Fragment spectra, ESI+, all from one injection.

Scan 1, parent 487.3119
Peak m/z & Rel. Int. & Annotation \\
356.217 & 47 & C17H30N3O5+ \\
303.154 & 25 &  \\
261.144 & 35 &  \\
245.186 & 113 & C12H25N2O3+ \\
243.134 & 468 & C11H19N2O4+ \\
227.175 & 93 & C12H23N2O2+ \\
215.139 & 193 & C10H19N2O3+ \\
199.180 & 206 & C11H23N2O+ \\
197.128 & 122 & C10H17N2O2+ \\
159.092 & 37 &  \\
132.102 & 83 & C6H14NO2+ \\
120.081 & 52 & C8H10N+ \\
102.055 & 42 & C4H8NO2+ \\
86.096 & 999 & C5H12N+ \\
84.081 & 21 &  \\
84.044 & 39 &  \\
72.081 & 34 &  \\
70.065 & 100 & C4H8N+ \\
Interpretation: C23H43N4O7+; most likely C23H42N4O7 as [M+H]+. No structure assigned. RT 198 s.

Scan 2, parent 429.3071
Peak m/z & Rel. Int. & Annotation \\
298.212 & 54 & C15H28N3O3+ \\
253.191 & 27 &  \\
245.186 & 184 & C12H25N2O3+ \\
185.128 & 315 & C9H17N2O2+ \\
157.133 & 238 & C8H17N2O+ \\
136.076 & 47 & C8H10NO+ \\
132.102 & 32 &  \\
129.102 & 23 &  \\
120.081 & 47 & C8H10N+ \\
110.071 & 37 &  \\
86.097 & 999 & C5H12N+ \\
84.081 & 39 &  \\
72.081 & 29 &  \\
70.065 & 163 & C4H8N+ \\
Interpretation: C21H41N4O5+; most likely C21H40N4O5 as [M+H]+. No structure assigned. RT 203 s.

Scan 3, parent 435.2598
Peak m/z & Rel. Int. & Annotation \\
336.148 & 29 &  \\
288.203 & 72 &  \\
279.171 & 99 & C15H23N2O3+ \\
270.181 & 55 & C13H24N3O3+ \\
253.165 & 41 & C12H21N4O2+ \\
225.160 & 32 &  \\
177.102 & 26 &  \\
171.113 & 59 & C8H15N2O2+ \\
166.086 & 93 & C9H12NO2+ \\
157.097 & 94 & C7H13N2O2+ \\
143.118 & 113 & C7H15N2O+ \\
129.102 & 86 & C6H13N2O+ \\
120.081 & 165 & C8H10N+ \\
110.071 & 30 &  \\
86.096 & 999 & C5H12N+ \\
84.081 & 28 &  \\
72.081 & 256 & C4H10N+ \\
70.065 & 97 & C4H8N+ \\
Interpretation: C22H35N4O5+; most likely C22H34N4O5 as [M+H]+. No structure assigned. Likely class: Polypeptides. RT 201 s.
Chance of each structure for C22H34N4O5 [M+H]+: CC(C)CC(NC(=O)CNC(=O)C(N)C(C)C)C(=O)NC(Cc1ccccc1)C(=O)O (in silico) 0.14 | not listed 0.86

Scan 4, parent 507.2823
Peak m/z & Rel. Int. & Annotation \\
279.170 & 223 & C15H23N2O3+ \\
263.140 & 35 &  \\
263.103 & 82 & C13H15N2O4+ \\
245.187 & 61 & C12H25N2O3+ \\
235.108 & 38 &  \\
229.118 & 180 & C10H17N2O4+ \\
217.134 & 35 &  \\
213.105 & 39 &  \\
212.103 & 47 & C9H14N3O3+ \\
201.123 & 400 & C9H17N2O3+ \\
183.112 & 43 & C9H15N2O2+ \\
141.102 & 31 &  \\
132.102 & 42 & C6H14NO2+ \\
120.081 & 826 & C8H10N+ \\
104.053 & 34 &  \\
86.097 & 999 & C5H12N+ \\
72.081 & 47 & C4H10N+ \\
70.065 & 232 & C4H8N+ \\
Interpretation: C25H39N4O7+; most likely C25H38N4O7 as [M+H]+. No structure assigned. Likely class: Polypeptides. RT 212 s.

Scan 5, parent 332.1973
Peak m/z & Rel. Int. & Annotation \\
315.170 & 64 & C18H23N2O3+ (loss of NH3) \\
233.150 & 46 &  \\
233.128 & 609 & C13H17N2O2+ (loss of C5H9NO) \\
216.102 & 999 & C13H14NO2+ \\
174.092 & 182 & C11H12NO+ \\
170.060 & 80 & C11H8NO+ \\
159.091 & 250 & C10H11N2+ \\
144.081 & 80 & C10H10N+ \\
138.049 & 92 &  \\
137.045 & 140 &  \\
132.081 & 113 & C9H10N+ \\
130.065 & 77 & C9H8N+ \\
127.087 & 105 & C6H11N2O+ \\
127.033 & 65 &  \\
120.081 & 138 & C8H10N+ \\
86.097 & 247 & C5H12N+ \\
72.081 & 328 & C4H10N+ \\
70.065 & 254 & C4H8N+ \\
Interpretation: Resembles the [M+H]+ spectrum of Val-trp (CC(C)C(N)C(=O)NC(Cc1c[nH]c2ccccc12)C(=O)O, m/z 304.1656); the precursor differs by +C2H4. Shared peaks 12, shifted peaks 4. Formula C18H25N3O3, [M+H]+. The formula is firmer than the structure. RT 214 s.

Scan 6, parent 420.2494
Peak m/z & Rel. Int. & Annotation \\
323.198 & 54 &  \\
279.160 & 47 & C16H23O4+ \\
211.144 & 255 & C11H19N2O2+ \\
210.112 & 218 & C11H16NO3+ \\
193.085 & 64 & C11H13O3+ \\
183.149 & 841 & C10H19N2O+ \\
163.112 & 39 &  \\
159.092 & 36 &  \\
136.076 & 101 & C8H10NO+ \\
130.065 & 28 &  \\
121.065 & 48 & C8H9O+ \\
120.081 & 42 & C8H10N+ \\
110.071 & 61 & C5H8N3+ \\
95.049 & 34 &  \\
86.097 & 265 & C5H12N+ \\
84.081 & 46 & C5H10N+ \\
72.081 & 51 & C4H10N+ \\
70.065 & 999 & C4H8N+ \\
Interpretation: C22H34N3O5+; most likely C22H33N3O5 as [M+H]+. No structure assigned. RT 200 s.
Chance of each structure for C22H33N3O5 [M+H]+: CCOC(=O)C(Cc1ccc(O)cc1)NC(=O)C(NC(=O)C1CCCN1)C(C)CC (in silico) 0.20 | not listed 0.80

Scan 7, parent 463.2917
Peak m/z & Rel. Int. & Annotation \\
332.197 & 29 &  \\
279.170 & 256 & C15H23N2O3+ \\
245.186 & 32 &  \\
233.165 & 60 & C14H21N2O+ \\
219.112 & 60 & C12H15N2O2+ \\
191.118 & 57 & C11H15N2O+ \\
185.128 & 250 & C9H17N2O2+ \\
184.073 & 39 &  \\
166.086 & 47 & C9H12NO2+ \\
157.133 & 334 & C8H17N2O+ \\
132.102 & 32 &  \\
129.102 & 33 &  \\
120.081 & 501 & C8H10N+ \\
110.071 & 40 & C5H8N3+ \\
86.096 & 999 & C5H12N+ \\
72.081 & 33 &  \\
70.065 & 138 & C4H8N+ \\
69.070 & 33 &  \\
Interpretation: C24H39N4O5+; most likely C24H38N4O5 as [M+H]+. No structure assigned. RT 211 s.

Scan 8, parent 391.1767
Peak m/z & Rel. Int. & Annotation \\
374.151 & 79 & C22H20N3O3+ (loss of NH3) \\
245.092 & 577 & C13H13N2O3+ \\
217.097 & 80 & C12H13N2O2+ \\
215.080 & 56 &  \\
205.097 & 46 & C11H13N2O2+ from *NC(Cc1c[nH]c2ccccc12)C(=O)O \\
188.071 & 117 & C11H10NO2+ from *C(Cc1c[nH]c2ccccc12)C(=O)O \\
170.060 & 292 & C11H8NO+ \\
159.092 & 999 & C10H11N2+ tryptophan immonium \\
149.023 & 43 & C8H5O3+ \\
144.081 & 137 & C10H10N+ \\
132.081 & 210 & C9H10N+ from *Cc1c[nH]c2ccccc12 \\
130.065 & 370 & C9H8N+ indolylmethyl (quinolinium) \\
129.102 & 61 &  \\
120.081 & 147 & C8H10N+ \\
86.097 & 319 & C5H12N+ \\
84.081 & 81 & C5H10N+ \\
72.081 & 85 &  \\
70.065 & 178 & C4H8N+ \\
Interpretation: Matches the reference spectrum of H-trp-trp-oh. Formula C22H22N4O3, ion [M+H]+, structure NC(Cc1c[nH]c2ccccc12)C(=O)NC(Cc1c[nH]c2ccccc12)C(=O)O. RT 201 s.

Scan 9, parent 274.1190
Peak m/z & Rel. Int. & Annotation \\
274.119 & 329 & C14H16N3O3+ (precursor) \\
257.093 & 260 & C14H13N2O3+ (loss of NH3) \\
231.114 & 154 & C13H15N2O2+ (loss of HNCO) \\
229.097 & 46 & C13H13N2O2+ (loss of CH3NO) \\
203.081 & 999 & C11H11N2O2+ (loss of C3H5NO) \\
185.071 & 412 & C11H9N2O+ (loss of C3H7NO2) \\
176.071 & 929 & C10H10NO2+ (loss of C4H6N2O) \\
157.076 & 45 & C10H9N2+ \\
130.065 & 85 & C9H8N+ \\
121.029 & 45 & C7H5O2+ \\
120.081 & 37 &  \\
117.057 & 63 &  \\
110.071 & 68 & C5H8N3+ \\
99.055 & 49 & C4H7N2O+ \\
86.096 & 84 &  \\
84.081 & 44 & C5H10N+ \\
82.029 & 66 & C4H4NO+ \\
70.065 & 86 & C4H8N+ \\
Interpretation: The ion is C14H16N3O3+. RT 216 s.

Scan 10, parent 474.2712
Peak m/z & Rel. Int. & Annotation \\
304.165 & 246 & C16H22N3O3+ \\
270.181 & 128 & C13H24N3O3+ \\
225.160 & 97 & C12H21N2O2+ \\
205.097 & 364 & C11H13N2O2+ \\
197.165 & 20 &  \\
188.070 & 438 & C11H10NO2+ \\
171.113 & 426 & C8H15N2O2+ \\
159.092 & 76 & C10H11N2+ \\
146.060 & 30 &  \\
143.118 & 569 & C7H15N2O+ \\
86.096 & 258 & C5H12N+ \\
75.055 & 46 & C2H7N2O+ \\
72.081 & 999 & C4H10N+ \\
55.055 & 37 &  \\
Interpretation: C24H36N5O5+; most likely C24H35N5O5 as [M+H]+. No structure assigned. RT 199 s.
Chance of each structure for C24H35N5O5 [M+H]+: CCC(C)C(NC(=O)CN)C(=O)NC(C(=O)NC(Cc1c[nH]c2ccccc12)C(=O)O)C(C)C (in silico) 0.19 | not listed 0.81

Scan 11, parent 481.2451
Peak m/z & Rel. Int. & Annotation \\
318.182 & 32 &  \\
316.129 & 24 &  \\
277.155 & 106 & C15H21N2O3+ \\
277.118 & 51 & C14H17N2O4+ \\
249.160 & 631 & C14H21N2O2+ \\
249.123 & 116 & C13H17N2O3+ \\
205.097 & 228 & C11H13N2O2+ \\
204.138 & 25 &  \\
188.071 & 528 & C11H10NO2+ \\
186.091 & 35 &  \\
159.092 & 98 & C10H11N2+ \\
146.060 & 60 & C9H8NO+ \\
136.076 & 999 & C8H10NO+ \\
120.081 & 360 & C8H10N+ \\
104.053 & 21 &  \\
102.055 & 32 &  \\
86.096 & 617 & C5H12N+ \\
70.065 & 30 &  \\
Interpretation: C26H33N4O5+; most likely C26H32N4O5 as [M+H]+. No structure assigned. RT 199 s.
Chance of each structure for C26H32N4O5 [M+H]+: CCC(C)C(NC(=O)C(N)Cc1ccc(O)cc1)C(=O)NC(Cc1c[nH]c2ccccc12)C(=O)O 0.49 | CC(C)CC(NC(=O)C(N)Cc1ccc(O)cc1)C(=O)NC(Cc1c[nH]c2ccccc12)C(=O)O 0.06 | not listed 0.45

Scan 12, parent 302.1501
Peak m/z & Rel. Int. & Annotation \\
302.150 & 161 & C16H20N3O3+ (precursor) \\
205.097 & 76 & C11H13N2O2+ (loss of C5H7NO) \\
188.071 & 108 & C11H10NO2+ \\
86.096 & 21 &  \\
86.060 & 27 &  \\
70.065 & 999 & C4H8N+ \\
Interpretation: The ion is C16H20N3O3+. RT 203 s.

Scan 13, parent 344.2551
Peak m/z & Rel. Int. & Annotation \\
256.133 & 28 &  \\
247.111 & 188 &  \\
231.170 & 55 & C11H23N2O3+ \\
228.103 & 35 &  \\
191.082 & 25 &  \\
185.129 & 130 & C9H17N2O2+ \\
184.073 & 30 &  \\
160.133 & 545 & C8H18NO2+ \\
158.096 & 29 &  \\
157.134 & 431 & C8H17N2O+ \\
130.065 & 33 &  \\
120.081 & 44 & C8H10N+ \\
110.071 & 40 &  \\
98.060 & 25 &  \\
86.097 & 999 & C5H12N+ \\
84.081 & 33 &  \\
72.081 & 99 & C4H10N+ \\
70.065 & 334 & C4H8N+ \\
Interpretation: C17H34N3O4+; most likely C17H33N3O4 as [M+H]+. No structure assigned. RT 215 s.

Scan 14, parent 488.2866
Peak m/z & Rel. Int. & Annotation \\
304.165 & 243 & C16H22N3O3+ \\
284.196 & 98 & C14H26N3O3+ \\
244.138 & 64 &  \\
243.134 & 72 & C11H19N2O4+ \\
215.139 & 67 & C10H19N2O3+ \\
205.097 & 317 & C11H13N2O2+ \\
199.181 & 81 & C11H23N2O+ \\
188.071 & 272 & C11H10NO2+ \\
185.128 & 411 & C9H17N2O2+ \\
171.113 & 92 & C8H15N2O2+ \\
159.092 & 181 & C10H11N2+ \\
157.134 & 373 & C8H17N2O+ \\
143.118 & 81 & C7H15N2O+ \\
120.081 & 84 & C8H10N+ \\
87.100 & 87 &  \\
86.096 & 999 & C5H12N+ \\
72.081 & 410 & C4H10N+ \\
70.065 & 181 & C4H8N+ \\
Interpretation: C25H38N5O5+; most likely C25H37N5O5 as [M+H]+. No structure assigned. RT 200 s.

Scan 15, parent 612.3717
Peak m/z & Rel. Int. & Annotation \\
384.224 & 164 & C17H30N5O5+ \\
328.223 & 71 &  \\
285.155 & 999 & C12H21N4O4+ \\
268.130 & 77 & C13H14N7+ \\
267.145 & 49 &  \\
257.161 & 141 & C11H21N4O3+ \\
229.155 & 838 & C11H21N2O3+ \\
226.119 & 90 & C10H16N3O3+ \\
172.071 & 389 & C6H10N3O3+ \\
144.077 & 113 & C5H10N3O2+ \\
129.102 & 39 &  \\
120.080 & 37 &  \\
110.071 & 43 & C5H8N3+ \\
104.053 & 39 &  \\
86.096 & 998 & C5H12N+ \\
84.081 & 30 &  \\
72.081 & 129 & C4H10N+ \\
70.065 & 490 & C4H8N+ \\
Interpretation: C28H50N7O8+; most likely C28H49N7O8 as [M+H]+. No structure assigned. RT 200 s.

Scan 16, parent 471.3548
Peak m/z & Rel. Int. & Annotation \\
358.173 & 37 &  \\
245.186 & 143 & C12H25N2O3+ \\
227.176 & 241 & C12H23N2O2+ \\
199.180 & 302 & C11H23N2O+ \\
159.092 & 21 &  \\
136.076 & 31 &  \\
125.071 & 30 &  \\
120.081 & 37 &  \\
110.071 & 38 &  \\
86.097 & 999 & C5H12N+ \\
84.081 & 28 &  \\
79.054 & 21 &  \\
72.081 & 37 &  \\
70.065 & 170 & C4H8N+ \\
Interpretation: C24H47N4O5+; most likely C24H46N4O5 as [M+H]+. No structure assigned. RT 217 s.

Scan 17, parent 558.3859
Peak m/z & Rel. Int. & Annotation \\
445.206 & 347 &  \\
346.233 & 50 & C16H32N3O5+ \\
326.243 & 61 & C17H32N3O3+ \\
314.206 & 78 &  \\
296.197 & 78 & C15H26N3O3+ \\
235.144 & 45 & C13H19N2O2+ \\
233.149 & 171 & C10H21N2O4+ \\
215.139 & 291 & C10H19N2O3+ \\
213.160 & 490 & C11H21N2O2+ \\
199.180 & 62 & C11H23N2O+ \\
197.128 & 62 & C10H17N2O2+ \\
187.144 & 218 & C9H19N2O2+ \\
185.165 & 450 & C10H21N2O+ \\
136.076 & 61 & C8H10NO+ \\
86.096 & 999 & C5H12N+ \\
74.060 & 70 & C3H8NO+ \\
72.081 & 214 & C4H10N+ \\
70.065 & 146 & C4H8N+ \\
Interpretation: C27H52N5O7+; most likely C27H51N5O7 as [M+H]+. No structure assigned. RT 210 s.

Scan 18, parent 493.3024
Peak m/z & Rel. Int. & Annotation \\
344.199 & 43 &  \\
279.171 & 120 & C15H23N2O3+ \\
249.123 & 119 & C13H17N2O3+ \\
245.185 & 86 & C12H25N2O3+ \\
231.112 & 107 & C13H15N2O2+ \\
221.128 & 158 & C12H17N2O2+ \\
215.139 & 98 & C10H19N2O3+ \\
197.129 & 99 & C10H17N2O2+ \\
187.144 & 155 & C9H19N2O2+ \\
176.107 & 89 & C11H14NO+ \\
159.091 & 37 &  \\
142.122 & 38 &  \\
120.081 & 413 & C8H10N+ \\
86.096 & 999 & C5H12N+ \\
84.081 & 38 &  \\
74.060 & 35 &  \\
72.081 & 73 & C4H10N+ \\
70.065 & 99 & C4H8N+ \\
Interpretation: C25H41N4O6+; most likely C25H40N4O6 as [M+H]+. No structure assigned. Likely class: Polypeptides. RT 212 s.

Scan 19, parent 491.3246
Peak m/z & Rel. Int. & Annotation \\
326.242 & 23 &  \\
279.169 & 84 & C15H23N2O3+ \\
265.155 & 79 & C14H21N2O3+ \\
261.159 & 87 & C15H21N2O2+ \\
233.165 & 120 & C14H21N2O+ \\
231.171 & 76 & C11H23N2O3+ \\
227.176 & 113 & C12H23N2O2+ \\
213.160 & 136 & C11H21N2O2+ \\
199.181 & 173 & C11H23N2O+ \\
185.165 & 158 & C10H21N2O+ \\
166.086 & 60 & C9H12NO2+ \\
129.102 & 23 &  \\
120.081 & 175 & C8H10N+ \\
86.097 & 999 & C5H12N+ \\
72.081 & 218 & C4H10N+ \\
70.065 & 78 & C4H8N+ \\
69.070 & 24 &  \\
Interpretation: C26H43N4O5+; most likely C26H42N4O5 as [M+H]+. No structure assigned. RT 214 s.
Chance of each structure for C26H42N4O5 [M+H]+: CC(C)CC(N)C(=O)NC(CC(C)C)C(=O)NC(C(=O)NC(Cc1ccccc1)C(=O)O)C(C)C 0.13 | CCC(C)C(NC(=O)C(N)CC(C)C)C(=O)NC(C(=O)NC(Cc1ccccc1)C(=O)O)C(C)C (in silico) 0.03 | not listed 0.84

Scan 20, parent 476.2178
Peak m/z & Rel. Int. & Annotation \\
440.718 & 61 &  \\
347.416 & 60 &  \\
283.144 & 336 & C17H19N2O2+ \\
215.138 & 103 & C10H19N2O3+ \\
188.070 & 90 & C11H10NO2+ \\
159.092 & 160 & C10H11N2+ \\
136.076 & 900 & C8H10NO+ \\
132.102 & 64 & C6H14NO2+ \\
129.102 & 82 & C6H13N2O+ \\
127.087 & 73 & C6H11N2O+ \\
120.081 & 792 & C8H10N+ \\
110.071 & 89 & C5H8N3+ \\
104.053 & 63 &  \\
86.096 & 753 & C5H12N+ \\
84.081 & 99 & C5H10N+ \\
72.081 & 239 & C4H10N+ \\
70.065 & 999 & C4H8N+ \\
50.077 & 54 &  \\
Interpretation: C27H30N3O5+; most likely C27H29N3O5 as [M+H]+. No structure assigned. RT 211 s.
Chance of each structure for C27H29N3O5 [M+H]+: Phe-Tyr-Phe, NC(Cc1ccccc1)C(=O)NC(Cc1ccc(O)cc1)C(=O)NC(Cc1ccccc1)C(=O)O 0.49 | Tyr-Phe-Phe, NC(Cc1ccc(O)cc1)C(=O)NC(Cc1ccccc1)C(=O)NC(Cc1ccccc1)C(=O)O 0.13 | Phe-Phe-Tyr, NC(Cc1ccccc1)C(=O)NC(Cc1ccccc1)C(=O)NC(Cc1ccc(O)cc1)C(=O)O 0.11 | not listed 0.27

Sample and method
Source given for the study: environmental samples
Acquired on: Q Exactive
Preparation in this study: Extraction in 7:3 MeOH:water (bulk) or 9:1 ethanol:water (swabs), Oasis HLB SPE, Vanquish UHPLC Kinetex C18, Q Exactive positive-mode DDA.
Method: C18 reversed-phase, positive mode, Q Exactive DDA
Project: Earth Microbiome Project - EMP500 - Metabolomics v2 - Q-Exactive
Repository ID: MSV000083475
